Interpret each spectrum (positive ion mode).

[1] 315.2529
intense (>30%) | 81.0704 [C6H9+] 109.1029 261.2198 [C18H29O+ (loss of 3 H2O)] 279.2310 [C18H31O2+ (loss of 2 H2O)] 297.2439 [C18H33O3+ (loss of H2O)]
moderate (5-30%) | 83.0863 [C6H11+] 85.0676 95.0860 [C7H11+] 97.1014 [C7H13+] 119.0852 [C9H11+] 123.1168 [C9H15+] 131.0851 [C10H11+] 135.1168 [C10H15+] 145.1007 [C11H13+] 147.1144 149.1308 152.1534 161.1310 163.1485 [C12H19+] 173.1172 [C9H17O3+] 173.1373 179.1416 195.0268 243.2131 262.2228 280.2347 302.1371 302.6798
ID: Ion formula C18H35O4+; adduct and structure open. RT = 5.8 min

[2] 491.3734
intense (>30%) | 455.3545 [C30H47O3+ (loss of 2 H2O)] 473.3626 [C30H49O4+ (loss of H2O)] 489.3092
moderate (5-30%) | 95.0873 109.1009 [C8H13+] 119.0852 [C9H11+] 121.0999 133.1010 [C10H13+] 135.1177 [C10H15+] 147.1185 159.1127 173.1313 [C13H17+] 189.1656 201.1667 207.1762 225.1696 235.1690 [C15H23O2+] 243.1801 397.3093 [C27H41O2+ (loss of C3H10O3)] 419.3333 [C30H43O+ (loss of H8O4)] 437.3441 [C30H45O2+ (loss of 3 H2O)] 453.2948 453.3320 456.3597 471.3032 471.3495 475.3558 489.3471
ID: Ion formula C30H51O5+; adduct and structure open. RT = 5.5 min

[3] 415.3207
intense (>30%) | 357.2788 [C24H37O2+ (loss of C3H6O)] 397.3102 [C27H41O2+ (loss of H2O)]
moderate (5-30%) | 107.0865 [C8H11+] 121.0999 135.1196 141.0922 [C8H13O2+] 147.1181 [C11H15+] 157.1019 [C12H13+] 159.1157 [C12H15+] 161.1329 [C12H17+] 171.1161 [C13H15+] 175.1492 [C13H19+] 181.1218 [C11H17O2+] 187.1485 [C14H19+] 201.1656 209.1553 [C13H21O2+] 213.1677 215.1777 231.1699 241.1943 [C18H25+] 247.1717 254.2076 255.2067 261.1799 358.2807 375.2962 397.2572 398.3135
ID: Ion formula C27H43O3+; adduct and structure open. RT = 5.6 min

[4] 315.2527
intense (>30%) | 261.2206 [C18H29O+ (loss of 3 H2O)] 279.2314 [C18H31O2+ (loss of 2 H2O)] 297.2436 [C18H33O3+ (loss of H2O)]
moderate (5-30%) | 81.0708 [C6H9+] 83.0856 [C6H11+] 95.0864 [C7H11+] 107.0850 [C8H11+] 109.1015 [C8H13+] 119.0851 [C9H11+] 121.1007 [C9H13+] 123.1168 [C9H15+] 135.1181 [C10H15+] 137.1322 [C10H17+] 147.1167 [C11H15+] 155.1057 [C9H15O2+] 161.1304 165.1268 [C11H17O+] 173.1190 179.1423 243.2101 [C18H27+ (loss of H8O4)] 262.2281 280.2365 298.2468 315.2516 [C18H35O4+ precursor]
faint (<5%) | 93.0695 [C7H9+] 131.0861 [C10H11+] 133.0996 149.1315 [C11H17+]
ID: Ion formula C18H35O4+; adduct and structure open. RT = 5.8 min

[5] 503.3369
intense (>30%) | 439.3206 [C29H43O3+ (loss of CH2O2 + H2O)] 467.3179 [C30H43O4+ (loss of 2 H2O)] 485.3265 [C30H45O5+ (loss of H2O)] 486.3351 [C30H46O5+•]
moderate (5-30%) | 121.1022 [C9H13+] 135.1172 [C10H15+] 147.1161 [C11H15+] 157.1017 [C12H13+] 159.1181 [C12H15+] 161.1326 [C12H17+] 171.1150 173.1319 [C13H17+] 175.1469 [C13H19+] 187.1489 [C14H19+] 199.1489 [C15H19+] 205.1231 [C13H17O2+] 221.1604 233.1541 [C15H21O2+] 235.1688 [C15H23O2+] 247.1689 [C16H23O2+] 357.2428 [C23H33O3+] 421.3115 [C29H41O2+ (loss of CH6O4)] 431.2891 449.2992 450.3047 468.3185 483.3086 503.3369 [C30H47O6+ precursor]
ID: Ion formula C30H47O6+; adduct and structure open. RT = 5.5 min

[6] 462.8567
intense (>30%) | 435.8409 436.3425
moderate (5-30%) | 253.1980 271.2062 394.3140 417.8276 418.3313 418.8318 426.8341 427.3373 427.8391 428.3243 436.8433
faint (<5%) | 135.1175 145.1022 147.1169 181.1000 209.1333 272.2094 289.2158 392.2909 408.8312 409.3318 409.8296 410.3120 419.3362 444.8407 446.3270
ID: Not annotated. RT = 5.5 min

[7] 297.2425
intense (>30%) | 279.2326 [C18H31O2+ (loss of H2O)] 297.2433 [C18H33O3+ precursor]
moderate (5-30%) | 79.0544 [C6H7+] 81.0710 [C6H9+] 83.0866 [C6H11+] 93.0703 [C7H9+] 95.0839 109.1035 111.0783 119.0873 121.1032 123.1148 135.1175 [C10H15+] 137.1287 145.1001 [C11H13+] 147.1176 [C11H15+] 148.1189 151.1076 151.1502 165.1293 175.0450 175.1441 179.1426 [C12H19O+] 209.1505 243.2093 [C18H27+ (loss of 3 H2O)] 261.2203 [C18H29O+ (loss of 2 H2O)] 277.2167 280.2393
ID: Ion formula C18H33O3+; adduct and structure open. RT = 5.8 min

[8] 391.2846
intense (>30%) | 327.2669 [C23H35O+ (loss of CH2O2 + H2O)] 355.2632 [C24H35O2+ (loss of 2 H2O)] 373.2738 [C24H37O3+ (loss of H2O)] 391.2848 [C24H39O4+ precursor]
moderate (5-30%) | 133.1019 [C10H13+] 135.1167 [C10H15+] 145.1021 [C11H13+] 147.1165 [C11H15+] 159.1164 [C12H15+] 161.1315 [C12H17+] 199.1476 [C15H19+] 201.1627 [C15H21+] 213.1650 [C16H21+] 215.1786 [C16H23+] 309.2576 [C23H33+ (loss of CH6O4)] 328.2722 337.2518 [C24H33O+ (loss of 3 H2O)] 353.2475 356.2671 374.2764 389.2677
faint (<5%) | 149.1311 157.1035 187.1479 [C14H19+] 229.1603 [C16H21O+] 319.2422 [C24H31+ (loss of H8O4)] 338.2534 371.2551
ID: [M+H]+ of C24H38O4. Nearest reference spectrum 12-Ketolithocholic acid, CC(CCC(=O)O)C1CCC2C3CCC4CC(O)CCC4(C)C3CC(=O)C12C; the fit is partial, so an isomer is as likely. RT = 5.6 min

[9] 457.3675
intense (>30%) | 439.3575 [C30H47O2+ (loss of H2O)] 457.3679 [C30H49O3+ precursor]
moderate (5-30%) | 95.0854 [C7H11+] 109.1024 [C8H13+] 121.1011 [C9H13+] 133.1017 [C10H13+] 137.1315 [C10H17+] 147.1151 149.1326 [C11H17+] 159.1186 161.1341 163.1465 173.1335 [C13H17+] 175.1475 [C13H19+] 177.1657 185.1322 [C14H17+] 189.1647 [C14H21+] 201.1629 [C15H21+] 203.1415 [C14H19O+] 203.1786 [C15H23+] 207.1783 219.1767 221.1547 [C14H21O2+] 221.1875 415.2839 421.3469 [C30H45O+ (loss of 2 H2O)] 427.3552 [C29H47O2+ (loss of CH2O)] 440.3630
ID: Ion C30H49O3+, likely [M+H]+ of C30H48O3; structure open. RT = 5.8 min

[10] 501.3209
intense (>30%) | 437.3056 [C29H41O3+ (loss of CH2O2 + H2O)] 455.3158 [C29H43O4+ (loss of CH2O2)] 483.3117 [C30H43O5+ (loss of H2O)] 484.3124 501.3211 [C30H45O6+ precursor]
moderate (5-30%) | 119.0867 [C9H11+] 121.1035 133.1005 [C10H13+] 135.1180 [C10H15+] 145.1000 [C11H13+] 149.0961 [C10H13O+] 159.1152 161.1320 [C12H17+] 173.1346 175.1496 [C13H19+] 185.1332 [C14H17+] 187.1473 [C14H19+] 221.1537 [C14H21O2+] 231.1388 [C15H19O2+] 233.1512 245.1536 [C16H21O2+] 355.2270 [C23H31O3+] 419.2939 [C29H39O2+ (loss of CH6O4)] 438.3072 456.3184 465.2975 [C30H41O4+ (loss of 2 H2O)] 466.3059 [C30H42O4+•] 485.3104
ID: Ion formula C30H45O6+; adduct and structure open. RT = 5.9 min

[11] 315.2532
intense (>30%) | 279.2317 [C18H31O2+ (loss of 2 H2O)] 297.2422 [C18H33O3+ (loss of H2O)]
moderate (5-30%) | 81.0705 [C6H9+] 83.0865 [C6H11+] 95.0863 [C7H11+] 107.0856 [C8H11+] 109.1009 [C8H13+] 121.1019 [C9H13+] 123.1156 135.1173 [C10H15+] 137.1323 [C10H17+] 155.1064 161.1334 [C12H17+] 165.1287 [C11H17O+] 173.1175 179.1435 243.2130 261.2202 [C18H29O+ (loss of 3 H2O)] 280.2347 298.2451 315.2566 [C18H35O4+ precursor]
faint (<5%) | 93.0703 [C7H9+] 97.1010 [C7H13+] 147.1162 [C11H15+] 149.1320 [C11H17+] 159.1168 [C12H15+] 223.1689 262.2234
ID: Level 3: related to FA 18:2;O, with +H2O (+18.0106 Da). That gives C18H35O4+. Treat the relationship as a lead only. RT = 5.8 min

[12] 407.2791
intense (>30%) | 335.2390 [C24H31O+ (loss of H8O4)] 353.2480 [C24H33O2+ (loss of 3 H2O)] 371.2558 [C24H35O3+ (loss of 2 H2O)] 389.2687 [C24H37O4+ (loss of H2O)]
moderate (5-30%) | 115.0760 [C6H11O2+] 119.0856 [C9H11+] 135.1162 [C10H15+] 145.1017 [C11H13+] 147.1148 149.1020 158.1035 161.1309 182.1083 183.1150 201.1652 [C15H21+] 213.1621 215.1442 [C15H19O+] 243.1354 265.2062 336.2388 355.2581 372.2536 373.2683 375.2906 389.2264 391.2798 405.2642 407.2832 [C24H39O5+ precursor]
ID: Ion formula C24H39O5+; adduct and structure open. RT = 5.7 min

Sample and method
Sample origin: Mus musculus
Instrument: maXis
Material: cecum
Data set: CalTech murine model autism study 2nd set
